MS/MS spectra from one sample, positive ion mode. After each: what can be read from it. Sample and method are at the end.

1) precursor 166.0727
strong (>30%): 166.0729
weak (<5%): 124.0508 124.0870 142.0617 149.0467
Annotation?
Ion C6H8N5O+, likely [M+H]+ of C6H7N5O; structure open. (p = 0.99). Retention time: 333 s. Collision energy 30.
Assigned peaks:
  166.0729 C6H8N5O+ (precursor)
  149.0467 C6H5N4O+ (NH3 lost)
  124.0508 C5H6N3O+ (CH2N2 lost)
Chance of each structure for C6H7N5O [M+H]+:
  7-MeG, Cn1cnc2nc(N)nc(O)c21 0.50
  9-Methylguanine, Cn1cnc2c(O)nc(N)nc21 0.09
  something else 0.41

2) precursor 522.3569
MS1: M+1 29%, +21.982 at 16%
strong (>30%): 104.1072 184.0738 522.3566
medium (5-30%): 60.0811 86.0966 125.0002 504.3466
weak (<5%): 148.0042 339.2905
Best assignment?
LPC 18:1, C26H52NO7P, [M+H]+; lysophosphatidylcholine by its class-specific fragments. Retention time: 333 s. Collision energy 30.
Assigned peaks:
  522.3566 C26H53NO7P+ (precursor)
  504.3466 C26H51NO6P+ (H2O lost)
  184.0738 C5H15NO4P+
  125.0002 C2H6O4P+
  104.1072 C5H14NO+
  86.0966 C5H12N+
  60.0811 C3H10N+

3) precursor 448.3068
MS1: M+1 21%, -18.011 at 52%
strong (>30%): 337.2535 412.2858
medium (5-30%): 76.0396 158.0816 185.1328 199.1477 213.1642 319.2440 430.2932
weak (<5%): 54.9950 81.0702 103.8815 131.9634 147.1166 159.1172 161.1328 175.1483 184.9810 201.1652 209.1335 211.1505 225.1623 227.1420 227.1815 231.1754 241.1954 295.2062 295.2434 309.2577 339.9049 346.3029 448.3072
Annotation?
Neutral formula C26H43NO6 ([M+H-H2O]+); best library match glycocholic acid, SMILES CC(CCC(=O)NCC(=O)O)C1CCC2C3C(O)CC4CC(O)CCC4(C)C3CC(O)C12C. Compound class: Steroids and steroid derivatives. Retention time: 334 s. Collision energy 30.
Assigned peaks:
  448.3072 C26H42NO5+ (precursor)
  412.2858 C26H38NO3+ (2 H2O lost)
  337.2535 C24H33O+
  295.2434 C22H31+
  241.1954 C18H25+
  213.1642 C16H21+
  209.1335 C16H17+
  201.1652 C15H21+
  199.1477 C15H19+
  185.1328 C14H17+
  161.1328 C12H17+
  159.1172 C12H15+
  158.0816 C7H12NO3+ from *C(C)CCC(=O)NCC(=O)O
  147.1166 C11H15+
  81.0702 C6H9+
  76.0396 C2H6NO2+

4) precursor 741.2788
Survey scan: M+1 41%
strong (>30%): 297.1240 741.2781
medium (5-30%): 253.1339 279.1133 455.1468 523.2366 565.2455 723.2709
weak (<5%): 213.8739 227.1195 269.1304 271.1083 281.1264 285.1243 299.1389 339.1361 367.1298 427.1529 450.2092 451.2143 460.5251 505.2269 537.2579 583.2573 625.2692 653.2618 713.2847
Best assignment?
Formula only (level 4): C23H48F3N4O17P, [M+H]+. Retention time: 335 s. Collision energy 30.
Assigned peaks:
  741.2781 C23H49F3N4O17P+ (precursor)
  723.2709 C23H47F3N4O16P+ (H2O lost)
  713.2847 C22H49F3N4O16P+ (CO lost)

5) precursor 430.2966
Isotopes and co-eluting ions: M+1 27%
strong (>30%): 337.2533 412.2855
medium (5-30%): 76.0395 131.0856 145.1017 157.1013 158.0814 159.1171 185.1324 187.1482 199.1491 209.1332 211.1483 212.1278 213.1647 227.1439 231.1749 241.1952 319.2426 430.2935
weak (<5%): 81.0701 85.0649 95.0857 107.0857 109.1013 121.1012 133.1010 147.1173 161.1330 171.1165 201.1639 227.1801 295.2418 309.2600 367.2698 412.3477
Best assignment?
Composition C26H40NO4+; not identified further. Likely class: Steroids and steroid derivatives. (p = 1.00). Retention time: 335 s. Collision energy 30.
Assigned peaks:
  430.2935 C26H40NO4+ (precursor)
  412.2855 C26H38NO3+ (H2O lost)
  337.2533 C24H33O+ (C2H7NO3 lost)
  319.2426 C24H31+
  241.1952 C18H25+
  231.1749 C16H23O+
  227.1439 C16H19O+
  213.1647 C16H21+
  212.1278 C11H18NO3+
  211.1483 C16H19+
  209.1332 C16H17+
  199.1491 C15H19+
  187.1482 C14H19+
  185.1324 C14H17+
  159.1171 C12H15+
  158.0814 C7H12NO3+
  157.1013 C12H13+
  145.1017 C11H13+
  131.0856 C10H11+
  76.0395 C2H6NO2+

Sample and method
Species: Homo sapiens
Mass spectrometer: Thermo Q Exactive Plus Orbitrap
This injection: method: HILIC, positive mode; material: jejunum lumen supernatant; time: time point 7; factor: Time point 7
Dataset: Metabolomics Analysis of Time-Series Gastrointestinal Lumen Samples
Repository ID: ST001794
